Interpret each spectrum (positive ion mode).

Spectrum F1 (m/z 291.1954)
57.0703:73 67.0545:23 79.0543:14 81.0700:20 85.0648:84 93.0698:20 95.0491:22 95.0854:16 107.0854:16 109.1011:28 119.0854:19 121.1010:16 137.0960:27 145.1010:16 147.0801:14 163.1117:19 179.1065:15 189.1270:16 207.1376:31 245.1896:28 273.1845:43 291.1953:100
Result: The ion is C18H27O3+. (p = 0.99). Retention time: 339 s.
Peak formulas, by exact mass: 57.0703 = C4H9+ | 67.0545 = C5H7+ | 79.0543 = C6H7+ | 81.0700 = C6H9+ | 85.0648 = C5H9O+ | 93.0698 = C7H9+ | 95.0491 = C6H7O+ | 95.0854 = C7H11+ | 107.0854 = C8H11+ | 109.1011 = C8H13+ | 119.0854 = C9H11+ | 137.0960 = C9H13O+ | 145.1010 = C11H13+ | 147.0801 = C10H11O+ | 163.1117 = C11H15O+ | 179.1065 = C11H15O2+ | 189.1270 = C13H17O+ | 207.1376 = C13H19O2+ | 245.1896 = C17H25O+ | 273.1845 = C18H25O2+ | 291.1953 = precursor

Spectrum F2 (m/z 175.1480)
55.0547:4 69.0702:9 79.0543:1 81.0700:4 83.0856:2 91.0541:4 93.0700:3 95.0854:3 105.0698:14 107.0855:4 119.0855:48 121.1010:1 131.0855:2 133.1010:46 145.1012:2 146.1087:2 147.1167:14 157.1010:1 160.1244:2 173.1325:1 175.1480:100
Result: The ion is C13H19+. (p = 1.00). Retention time: 336 s.
Peak formulas, by exact mass: 55.0547 = C4H7+ | 69.0702 = C5H9+ | 81.0700 = C6H9+ | 83.0856 = C6H11+ | 91.0541 = C7H7+ | 93.0700 = C7H9+ | 95.0854 = C7H11+ | 105.0698 = C8H9+ | 107.0855 = C8H11+ | 119.0855 = C9H11+ | 131.0855 = C10H11+ | 133.1010 = C10H13+ | 147.1167 = C11H15+ | 175.1480 = precursor

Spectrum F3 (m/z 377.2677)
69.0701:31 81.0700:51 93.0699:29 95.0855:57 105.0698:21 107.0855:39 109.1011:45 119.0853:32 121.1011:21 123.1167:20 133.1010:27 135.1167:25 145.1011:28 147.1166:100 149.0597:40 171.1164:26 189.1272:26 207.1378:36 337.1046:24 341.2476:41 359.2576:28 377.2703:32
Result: Tentative composition C23H37O4+. (p = 0.80). Retention time: 352 s.
Peak formulas, by exact mass: 69.0701 = C5H9+ | 81.0700 = C6H9+ | 93.0699 = C7H9+ | 95.0855 = C7H11+ | 105.0698 = C8H9+ | 107.0855 = C8H11+ | 109.1011 = C8H13+ | 119.0853 = C9H11+ | 123.1167 = C9H15+ | 133.1010 = C10H13+ | 135.1167 = C10H15+ | 145.1011 = C11H13+ | 147.1166 = C11H15+ | 149.0597 = C9H9O2+ | 171.1164 = C13H15+ | 189.1272 = C13H17O+ | 207.1378 = C13H19O2+ | 341.2476 = C23H33O2+ | 359.2576 = C23H35O3+ | 377.2703 = precursor

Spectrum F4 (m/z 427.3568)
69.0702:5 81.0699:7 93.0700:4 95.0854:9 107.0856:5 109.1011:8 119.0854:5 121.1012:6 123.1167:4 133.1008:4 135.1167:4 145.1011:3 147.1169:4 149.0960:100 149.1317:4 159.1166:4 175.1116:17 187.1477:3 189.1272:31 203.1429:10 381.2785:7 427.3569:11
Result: The ion is C29H47O2+. Likely class: Prenol lipids. (p = 1.00). Retention time: 330 s.
Peak formulas, by exact mass: 69.0702 = C5H9+ | 81.0699 = C6H9+ | 95.0854 = C7H11+ | 107.0856 = C8H11+ | 109.1011 = C8H13+ | 119.0854 = C9H11+ | 123.1167 = C9H15+ | 135.1167 = C10H15+ | 149.0960 = C10H13O+ | 175.1116 = C12H15O+ | 189.1272 = C13H17O+ | 203.1429 = C14H19O+ | 427.3569 = precursor

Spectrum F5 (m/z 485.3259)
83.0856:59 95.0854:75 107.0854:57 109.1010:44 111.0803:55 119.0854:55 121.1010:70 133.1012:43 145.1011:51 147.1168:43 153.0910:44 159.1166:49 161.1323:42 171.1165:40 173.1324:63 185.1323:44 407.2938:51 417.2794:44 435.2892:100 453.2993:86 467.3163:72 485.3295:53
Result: No annotation. Retention time: 338 s.

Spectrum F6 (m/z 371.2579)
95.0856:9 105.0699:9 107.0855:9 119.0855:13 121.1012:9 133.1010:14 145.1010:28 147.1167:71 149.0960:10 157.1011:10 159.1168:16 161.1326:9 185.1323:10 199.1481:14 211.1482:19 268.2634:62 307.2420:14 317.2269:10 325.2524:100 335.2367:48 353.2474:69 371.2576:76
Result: The ion is C24H35O3+. Likely class: Steroids and steroid derivatives. (p = 1.00). Retention time: 335 s.
Peak formulas, by exact mass: 95.0856 = C7H11+ | 105.0699 = C8H9+ | 107.0855 = C8H11+ | 119.0855 = C9H11+ | 133.1010 = C10H13+ | 145.1010 = C11H13+ | 147.1167 = C11H15+ | 149.0960 = C10H13O+ | 157.1011 = C12H13+ | 159.1168 = C12H15+ | 161.1326 = C12H17+ | 185.1323 = C14H17+ | 199.1481 = C15H19+ | 211.1482 = C16H19+ | 307.2420 = C23H31+ | 317.2269 = C24H29+ | 325.2524 = C23H33O+ | 335.2367 = C24H31O+ | 353.2474 = C24H33O2+ | 371.2576 = precursor

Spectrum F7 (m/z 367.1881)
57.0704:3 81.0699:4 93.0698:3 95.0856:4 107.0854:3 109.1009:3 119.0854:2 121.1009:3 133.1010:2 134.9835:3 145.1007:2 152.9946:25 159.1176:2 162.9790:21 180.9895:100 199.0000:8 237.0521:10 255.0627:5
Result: Ion C16H32O7P+, likely [M+H]+ of C16H31O7P; structure open. (p = 0.92). Retention time: 333 s.
Peak formulas, by exact mass: 81.0699 = C6H9+ | 95.0856 = C7H11+ | 152.9946 = C3H6O5P+ | 162.9790 = C4H4O5P+ | 180.9895 = C4H6O6P+ | 199.0000 = C4H8O7P+ | 237.0521 = C8H14O6P+ | 255.0627 = C8H16O7P+

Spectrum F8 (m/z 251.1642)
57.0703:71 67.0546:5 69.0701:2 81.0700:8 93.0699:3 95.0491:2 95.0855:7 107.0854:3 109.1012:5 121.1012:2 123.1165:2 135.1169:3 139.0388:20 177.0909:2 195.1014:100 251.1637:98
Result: Ion C15H23O3+, likely [M+H]+ of C15H22O3; structure open. (p = 0.99). Retention time: 339 s.
Structure candidates for C15H22O3 [M+H]+, most likely first: 3,5-Di-Tert-Butyl-4-Hydroxybenzoic Acid, CC(C)(C)c1cc(C(=O)O)cc(C(C)(C)C)c1O: 0.15 | not listed: 0.85
Peak formulas, by exact mass: 57.0703 = C4H9+ | 67.0546 = C5H7+ | 81.0700 = C6H9+ | 95.0855 = C7H11+ | 109.1012 = C8H13+ | 139.0388 = C7H7O3+ | 195.1014 = C11H15O3+ | 251.1637 = precursor

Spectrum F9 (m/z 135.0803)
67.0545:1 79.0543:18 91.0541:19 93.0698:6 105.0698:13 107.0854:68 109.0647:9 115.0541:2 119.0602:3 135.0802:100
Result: The ion is C9H11O+. Possibly formed in the source. (p = 1.00). Retention time: 334 s.
Peak formulas, by exact mass: 79.0543 = C6H7+ | 91.0541 = C7H7+ | 93.0698 = C7H9+ | 105.0698 = C8H9+ | 107.0854 = C8H11+ | 109.0647 = C7H9O+ | 135.0802 = precursor

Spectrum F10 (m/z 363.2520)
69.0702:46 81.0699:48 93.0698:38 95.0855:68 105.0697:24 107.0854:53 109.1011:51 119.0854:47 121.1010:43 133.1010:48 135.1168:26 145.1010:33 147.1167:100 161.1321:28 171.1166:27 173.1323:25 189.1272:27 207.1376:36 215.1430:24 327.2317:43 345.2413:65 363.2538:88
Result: The ion is C22H35O4+. (p = 0.98). Retention time: 332 s.
Peak formulas, by exact mass: 69.0702 = C5H9+ | 81.0699 = C6H9+ | 93.0698 = C7H9+ | 95.0855 = C7H11+ | 105.0697 = C8H9+ | 107.0854 = C8H11+ | 109.1011 = C8H13+ | 119.0854 = C9H11+ | 133.1010 = C10H13+ | 135.1168 = C10H15+ | 145.1010 = C11H13+ | 147.1167 = C11H15+ | 161.1321 = C12H17+ | 171.1166 = C13H15+ | 173.1323 = C13H17+ | 189.1272 = C13H17O+ | 207.1376 = C13H19O2+ | 215.1430 = C15H19O+ | 327.2317 = C22H31O2+ | 345.2413 = C22H33O3+ | 363.2538 = precursor

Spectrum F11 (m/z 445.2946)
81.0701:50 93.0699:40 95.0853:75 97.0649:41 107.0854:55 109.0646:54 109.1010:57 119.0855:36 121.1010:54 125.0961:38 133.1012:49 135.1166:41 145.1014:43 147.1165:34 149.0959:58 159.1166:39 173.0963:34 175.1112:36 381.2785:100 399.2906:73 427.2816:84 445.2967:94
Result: The ion is C27H41O5+. (p = 0.99). Retention time: 323 s.
Peak formulas, by exact mass: 81.0701 = C6H9+ | 93.0699 = C7H9+ | 95.0853 = C7H11+ | 97.0649 = C6H9O+ | 107.0854 = C8H11+ | 109.0646 = C7H9O+ | 109.1010 = C8H13+ | 119.0855 = C9H11+ | 125.0961 = C8H13O+ | 133.1012 = C10H13+ | 135.1166 = C10H15+ | 145.1014 = C11H13+ | 147.1165 = C11H15+ | 149.0959 = C10H13O+ | 159.1166 = C12H15+ | 173.0963 = C12H13O+ | 175.1112 = C12H15O+ | 381.2785 = C26H37O2+ | 445.2967 = precursor

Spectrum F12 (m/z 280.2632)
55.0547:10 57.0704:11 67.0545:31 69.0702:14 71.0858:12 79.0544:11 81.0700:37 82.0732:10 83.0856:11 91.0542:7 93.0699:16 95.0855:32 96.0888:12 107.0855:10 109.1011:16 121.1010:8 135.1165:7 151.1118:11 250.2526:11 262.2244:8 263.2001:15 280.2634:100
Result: The ion is C18H34NO+. (p = 0.95). Retention time: 339 s.
Peak formulas, by exact mass: 55.0547 = C4H7+ | 57.0704 = C4H9+ | 67.0545 = C5H7+ | 69.0702 = C5H9+ | 71.0858 = C5H11+ | 79.0544 = C6H7+ | 81.0700 = C6H9+ | 83.0856 = C6H11+ | 91.0542 = C7H7+ | 93.0699 = C7H9+ | 95.0855 = C7H11+ | 107.0855 = C8H11+ | 109.1011 = C8H13+ | 135.1165 = C10H15+ | 151.1118 = C10H15O+ | 250.2526 = C17H32N+ | 280.2634 = precursor

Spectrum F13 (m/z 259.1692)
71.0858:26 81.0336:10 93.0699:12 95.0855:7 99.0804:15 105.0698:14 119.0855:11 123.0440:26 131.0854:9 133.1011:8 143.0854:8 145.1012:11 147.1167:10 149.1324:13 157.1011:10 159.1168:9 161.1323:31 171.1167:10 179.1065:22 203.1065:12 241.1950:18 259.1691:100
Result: The ion is C17H23O2+. (p = 0.98). Retention time: 341 s.
Peak formulas, by exact mass: 71.0858 = C5H11+ | 81.0336 = C5H5O+ | 93.0699 = C7H9+ | 95.0855 = C7H11+ | 99.0804 = C6H11O+ | 105.0698 = C8H9+ | 119.0855 = C9H11+ | 123.0440 = C7H7O2+ | 131.0854 = C10H11+ | 133.1011 = C10H13+ | 143.0854 = C11H11+ | 145.1012 = C11H13+ | 147.1167 = C11H15+ | 149.1324 = C11H17+ | 157.1011 = C12H13+ | 159.1168 = C12H15+ | 161.1323 = C12H17+ | 171.1167 = C13H15+ | 179.1065 = C11H15O2+ | 203.1065 = C13H15O2+ | 259.1691 = precursor

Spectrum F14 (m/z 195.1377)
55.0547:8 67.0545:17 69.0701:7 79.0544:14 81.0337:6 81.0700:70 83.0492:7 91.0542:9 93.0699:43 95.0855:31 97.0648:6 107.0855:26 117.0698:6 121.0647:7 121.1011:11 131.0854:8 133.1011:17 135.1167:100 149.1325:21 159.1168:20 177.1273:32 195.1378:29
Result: The ion is C12H19O2+. (p = 1.00). Retention time: 347 s.
Peak formulas, by exact mass: 55.0547 = C4H7+ | 67.0545 = C5H7+ | 69.0701 = C5H9+ | 79.0544 = C6H7+ | 81.0337 = C5H5O+ | 81.0700 = C6H9+ | 83.0492 = C5H7O+ | 91.0542 = C7H7+ | 93.0699 = C7H9+ | 95.0855 = C7H11+ | 97.0648 = C6H9O+ | 107.0855 = C8H11+ | 117.0698 = C9H9+ | 121.0647 = C8H9O+ | 131.0854 = C10H11+ | 133.1011 = C10H13+ | 135.1167 = C10H15+ | 149.1325 = C11H17+ | 159.1168 = C12H15+ | 177.1273 = C12H17O+ | 195.1378 = precursor

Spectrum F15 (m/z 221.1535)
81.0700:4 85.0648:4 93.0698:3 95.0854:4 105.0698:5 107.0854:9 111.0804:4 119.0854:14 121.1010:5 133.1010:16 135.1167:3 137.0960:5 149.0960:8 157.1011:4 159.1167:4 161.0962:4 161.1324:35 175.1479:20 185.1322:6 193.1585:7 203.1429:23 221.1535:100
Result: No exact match. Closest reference: Walleminone, C=C1CC(O)C(O)C(C)C(=O)CC2C1CC2(C)C ([M+H-H2O]+ 235.1693), shifted by -14.0157 (-CH2). Ion formula C14H21O2+. Treat the relationship as a lead only. Retention time: 325 s.
Peak formulas, by exact mass: 81.0700 = C6H9+ | 93.0698 = C7H9+ | 95.0854 = C7H11+ | 105.0698 = C8H9+ | 107.0854 = C8H11+ | 111.0804 = C7H11O+ | 119.0854 = C9H11+ | 133.1010 = C10H13+ | 135.1167 = C10H15+ | 137.0960 = C9H13O+ | 149.0960 = C10H13O+ | 157.1011 = C12H13+ | 159.1167 = C12H15+ | 161.0962 = C11H13O+ | 161.1324 = C12H17+ | 175.1479 = C13H19+ | 185.1322 = C14H17+ | 203.1429 = C14H19O+ | 221.1535 = precursor

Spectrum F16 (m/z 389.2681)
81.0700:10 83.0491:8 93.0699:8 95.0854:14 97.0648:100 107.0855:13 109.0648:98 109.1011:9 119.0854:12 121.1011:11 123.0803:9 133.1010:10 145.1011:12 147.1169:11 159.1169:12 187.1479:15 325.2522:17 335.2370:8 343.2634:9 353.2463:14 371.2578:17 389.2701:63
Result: The ion is C24H37O4+. Likely class: Steroids and steroid derivatives. (p = 1.00). Retention time: 336 s.
Peak formulas, by exact mass: 81.0700 = C6H9+ | 83.0491 = C5H7O+ | 93.0699 = C7H9+ | 95.0854 = C7H11+ | 97.0648 = C6H9O+ | 107.0855 = C8H11+ | 109.0648 = C7H9O+ | 109.1011 = C8H13+ | 119.0854 = C9H11+ | 123.0803 = C8H11O+ | 133.1010 = C10H13+ | 145.1011 = C11H13+ | 147.1169 = C11H15+ | 159.1169 = C12H15+ | 187.1479 = C14H19+ | 325.2522 = C23H33O+ | 335.2370 = C24H31O+ | 343.2634 = C23H35O2+ | 353.2463 = C24H33O2+ | 371.2578 = C24H35O3+ | 389.2701 = precursor

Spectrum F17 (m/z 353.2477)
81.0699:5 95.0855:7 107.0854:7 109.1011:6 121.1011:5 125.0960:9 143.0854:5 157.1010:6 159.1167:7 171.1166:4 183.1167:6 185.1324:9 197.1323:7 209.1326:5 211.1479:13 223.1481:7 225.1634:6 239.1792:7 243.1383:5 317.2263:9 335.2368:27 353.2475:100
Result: The ion is C24H33O2+. Likely class: Steroids and steroid derivatives. Possibly formed in the source. (p = 1.00). Retention time: 329 s.
Peak formulas, by exact mass: 81.0699 = C6H9+ | 95.0855 = C7H11+ | 107.0854 = C8H11+ | 109.1011 = C8H13+ | 125.0960 = C8H13O+ | 143.0854 = C11H11+ | 157.1010 = C12H13+ | 159.1167 = C12H15+ | 171.1166 = C13H15+ | 183.1167 = C14H15+ | 185.1324 = C14H17+ | 197.1323 = C15H17+ | 209.1326 = C16H17+ | 211.1479 = C16H19+ | 223.1481 = C17H19+ | 225.1634 = C17H21+ | 239.1792 = C18H23+ | 243.1383 = C16H19O2+ | 317.2263 = C24H29+ | 335.2368 = C24H31O+ | 353.2475 = precursor

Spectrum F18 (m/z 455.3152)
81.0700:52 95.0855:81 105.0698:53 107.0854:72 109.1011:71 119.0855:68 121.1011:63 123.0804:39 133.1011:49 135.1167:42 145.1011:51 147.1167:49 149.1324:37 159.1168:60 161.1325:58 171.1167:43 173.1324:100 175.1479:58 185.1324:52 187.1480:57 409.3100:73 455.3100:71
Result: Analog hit: enoxolone | CC1(C(=O)O)CCC2(C)CCC3(C)C(=CC(=O)C4C5(C)CCC(O)C(C)(C)C5CCC43C)C2C1 | [M+H-H2O]+ | delta +1.9793 | +O -CH2. That gives C29H43O4+. Treat the relationship as a lead only. Retention time: 350 s.
Peak formulas, by exact mass: 81.0700 = C6H9+ | 95.0855 = C7H11+ | 105.0698 = C8H9+ | 107.0854 = C8H11+ | 109.1011 = C8H13+ | 119.0855 = C9H11+ | 123.0804 = C8H11O+ | 133.1011 = C10H13+ | 135.1167 = C10H15+ | 145.1011 = C11H13+ | 147.1167 = C11H15+ | 149.1324 = C11H17+ | 159.1168 = C12H15+ | 161.1325 = C12H17+ | 171.1167 = C13H15+ | 173.1324 = C13H17+ | 175.1479 = C13H19+ | 185.1324 = C14H17+ | 187.1480 = C14H19+ | 409.3100 = C28H41O2+ | 455.3100 = precursor

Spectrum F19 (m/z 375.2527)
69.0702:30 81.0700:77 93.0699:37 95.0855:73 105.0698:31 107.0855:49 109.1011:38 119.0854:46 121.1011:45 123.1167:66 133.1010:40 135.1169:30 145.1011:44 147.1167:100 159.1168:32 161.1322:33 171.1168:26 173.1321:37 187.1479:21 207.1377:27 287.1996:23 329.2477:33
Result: The ion is C23H35O4+. (p = 1.00). Retention time: 339 s.
Structure candidates for C23H34O4 [M+H]+, most likely first: Tuberostemonine A, CCC1C2CCCCC3C(C4CC(C)C(=O)O4)CC(C32)C2C(C)C(=O)OC12: 0.18 | CC(C)C1=CC23CCC4C(C)(C(=O)O)CCCC4(C)C2CC1C(C(=O)O)C3: 0.08 | CC(=O)OC1C2(CC2)C2CCC3C4(C)CCCC(C)(C(=O)O)C4CCC31C2: 0.04 | CC(C)C1=CC23CCC4C(C)(C(=O)O)CCCC4(C)C2CC1C(OC=O)C3: 0.04 | not listed: 0.66
Peak formulas, by exact mass: 69.0702 = C5H9+ | 81.0700 = C6H9+ | 93.0699 = C7H9+ | 95.0855 = C7H11+ | 105.0698 = C8H9+ | 107.0855 = C8H11+ | 109.1011 = C8H13+ | 119.0854 = C9H11+ | 123.1167 = C9H15+ | 133.1010 = C10H13+ | 135.1169 = C10H15+ | 145.1011 = C11H13+ | 147.1167 = C11H15+ | 159.1168 = C12H15+ | 161.1322 = C12H17+ | 171.1168 = C13H15+ | 173.1321 = C13H17+ | 187.1479 = C14H19+ | 207.1377 = C13H19O2+ | 287.1996 = C19H27O2+ | 329.2477 = C22H33O2+

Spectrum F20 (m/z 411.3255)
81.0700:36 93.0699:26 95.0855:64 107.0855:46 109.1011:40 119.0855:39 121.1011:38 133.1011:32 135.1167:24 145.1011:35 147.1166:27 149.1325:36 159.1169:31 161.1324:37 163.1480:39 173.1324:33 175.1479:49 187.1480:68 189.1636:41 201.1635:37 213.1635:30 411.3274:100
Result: The ion is C28H43O2+. (p = 1.00). Retention time: 346 s.
Peak formulas, by exact mass: 81.0700 = C6H9+ | 93.0699 = C7H9+ | 95.0855 = C7H11+ | 107.0855 = C8H11+ | 109.1011 = C8H13+ | 119.0855 = C9H11+ | 133.1011 = C10H13+ | 135.1167 = C10H15+ | 145.1011 = C11H13+ | 147.1166 = C11H15+ | 149.1325 = C11H17+ | 159.1169 = C12H15+ | 161.1324 = C12H17+ | 163.1480 = C12H19+ | 173.1324 = C13H17+ | 175.1479 = C13H19+ | 187.1480 = C14H19+ | 189.1636 = C14H21+ | 201.1635 = C15H21+ | 213.1635 = C16H21+ | 411.3274 = precursor

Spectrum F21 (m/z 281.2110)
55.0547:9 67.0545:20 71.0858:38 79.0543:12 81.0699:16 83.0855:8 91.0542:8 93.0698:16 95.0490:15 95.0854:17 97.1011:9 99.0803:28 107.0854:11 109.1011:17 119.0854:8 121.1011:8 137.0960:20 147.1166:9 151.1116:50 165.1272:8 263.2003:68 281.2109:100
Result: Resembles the [M+H-H2O]+ spectrum of FA 18:3;O2 (m/z 293.2111); the precursor differs by -C. Ion formula C17H29O3+. The link is tentative. Retention time: 340 s.
Peak formulas, by exact mass: 55.0547 = C4H7+ | 67.0545 = C5H7+ | 71.0858 = C5H11+ | 79.0543 = C6H7+ | 81.0699 = C6H9+ | 83.0855 = C6H11+ | 91.0542 = C7H7+ | 93.0698 = C7H9+ | 95.0490 = C6H7O+ | 95.0854 = C7H11+ | 97.1011 = C7H13+ | 99.0803 = C6H11O+ | 107.0854 = C8H11+ | 109.1011 = C8H13+ | 119.0854 = C9H11+ | 137.0960 = C9H13O+ | 147.1166 = C11H15+ | 151.1116 = C10H15O+ | 165.1272 = C11H17O+ | 263.2003 = C17H27O2+ | 281.2109 = precursor

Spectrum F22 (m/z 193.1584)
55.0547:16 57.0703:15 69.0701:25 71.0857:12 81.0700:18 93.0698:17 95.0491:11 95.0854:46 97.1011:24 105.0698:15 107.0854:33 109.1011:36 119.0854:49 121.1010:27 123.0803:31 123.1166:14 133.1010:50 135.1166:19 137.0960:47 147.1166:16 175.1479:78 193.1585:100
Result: The ion is C13H21O+. (p = 1.00). Retention time: 324 s.
Peak formulas, by exact mass: 55.0547 = C4H7+ | 57.0703 = C4H9+ | 69.0701 = C5H9+ | 71.0857 = C5H11+ | 81.0700 = C6H9+ | 93.0698 = C7H9+ | 95.0491 = C6H7O+ | 95.0854 = C7H11+ | 97.1011 = C7H13+ | 105.0698 = C8H9+ | 107.0854 = C8H11+ | 109.1011 = C8H13+ | 119.0854 = C9H11+ | 123.0803 = C8H11O+ | 123.1166 = C9H15+ | 133.1010 = C10H13+ | 135.1166 = C10H15+ | 137.0960 = C9H13O+ | 147.1166 = C11H15+ | 175.1479 = C13H19+ | 193.1585 = precursor

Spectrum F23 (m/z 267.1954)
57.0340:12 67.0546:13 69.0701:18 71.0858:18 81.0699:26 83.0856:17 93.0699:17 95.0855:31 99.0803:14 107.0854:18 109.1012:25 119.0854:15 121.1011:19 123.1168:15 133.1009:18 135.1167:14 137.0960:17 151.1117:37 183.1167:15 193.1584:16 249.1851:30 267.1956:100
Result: Level 3: related to FA 18:3;O, with -C2H4 (-28.0313 Da). So [M+H]+ of C16H26O3. The scaffold is a hypothesis. Retention time: 323 s.
Peak formulas, by exact mass: 67.0546 = C5H7+ | 69.0701 = C5H9+ | 71.0858 = C5H11+ | 81.0699 = C6H9+ | 83.0856 = C6H11+ | 93.0699 = C7H9+ | 95.0855 = C7H11+ | 99.0803 = C6H11O+ | 107.0854 = C8H11+ | 109.1012 = C8H13+ | 119.0854 = C9H11+ | 123.1168 = C9H15+ | 133.1009 = C10H13+ | 135.1167 = C10H15+ | 137.0960 = C9H13O+ | 151.1117 = C10H15O+ | 249.1851 = C16H25O2+ | 267.1956 = precursor

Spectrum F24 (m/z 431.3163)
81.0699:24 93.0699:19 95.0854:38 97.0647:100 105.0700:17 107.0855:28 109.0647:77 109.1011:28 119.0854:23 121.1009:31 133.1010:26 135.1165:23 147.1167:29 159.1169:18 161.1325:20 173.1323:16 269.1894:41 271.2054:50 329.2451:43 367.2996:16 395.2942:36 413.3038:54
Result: Ion C27H43O4+, likely [M+H]+ of C27H42O4; structure open. Likely class: Steroids and steroid derivatives. (p = 0.93). Retention time: 350 s.
Peak formulas, by exact mass: 81.0699 = C6H9+ | 93.0699 = C7H9+ | 95.0854 = C7H11+ | 97.0647 = C6H9O+ | 105.0700 = C8H9+ | 107.0855 = C8H11+ | 109.0647 = C7H9O+ | 109.1011 = C8H13+ | 119.0854 = C9H11+ | 133.1010 = C10H13+ | 135.1165 = C10H15+ | 147.1167 = C11H15+ | 159.1169 = C12H15+ | 161.1325 = C12H17+ | 173.1323 = C13H17+ | 269.1894 = C19H25O+ | 271.2054 = C19H27O+ | 367.2996 = C26H39O+ | 395.2942 = C27H39O2+ | 413.3038 = C27H41O3+

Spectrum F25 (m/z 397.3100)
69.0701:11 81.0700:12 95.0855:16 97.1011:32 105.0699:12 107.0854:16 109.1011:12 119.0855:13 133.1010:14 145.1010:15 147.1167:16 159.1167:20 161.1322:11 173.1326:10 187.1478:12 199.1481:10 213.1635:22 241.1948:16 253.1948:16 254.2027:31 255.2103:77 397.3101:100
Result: The ion is C27H41O2+. Likely class: Steroids and steroid derivatives. (p = 1.00). Retention time: 342 s.
Peak formulas, by exact mass: 69.0701 = C5H9+ | 81.0700 = C6H9+ | 95.0855 = C7H11+ | 97.1011 = C7H13+ | 105.0699 = C8H9+ | 107.0854 = C8H11+ | 109.1011 = C8H13+ | 119.0855 = C9H11+ | 133.1010 = C10H13+ | 145.1010 = C11H13+ | 147.1167 = C11H15+ | 159.1167 = C12H15+ | 161.1322 = C12H17+ | 173.1326 = C13H17+ | 187.1478 = C14H19+ | 199.1481 = C15H19+ | 213.1635 = C16H21+ | 241.1948 = C18H25+ | 253.1948 = C19H25+ | 254.2027 = C19H26+• | 255.2103 = C19H27+ | 397.3101 = precursor

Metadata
Source given for the study: environmental samples
MS platform: Q Exactive
Run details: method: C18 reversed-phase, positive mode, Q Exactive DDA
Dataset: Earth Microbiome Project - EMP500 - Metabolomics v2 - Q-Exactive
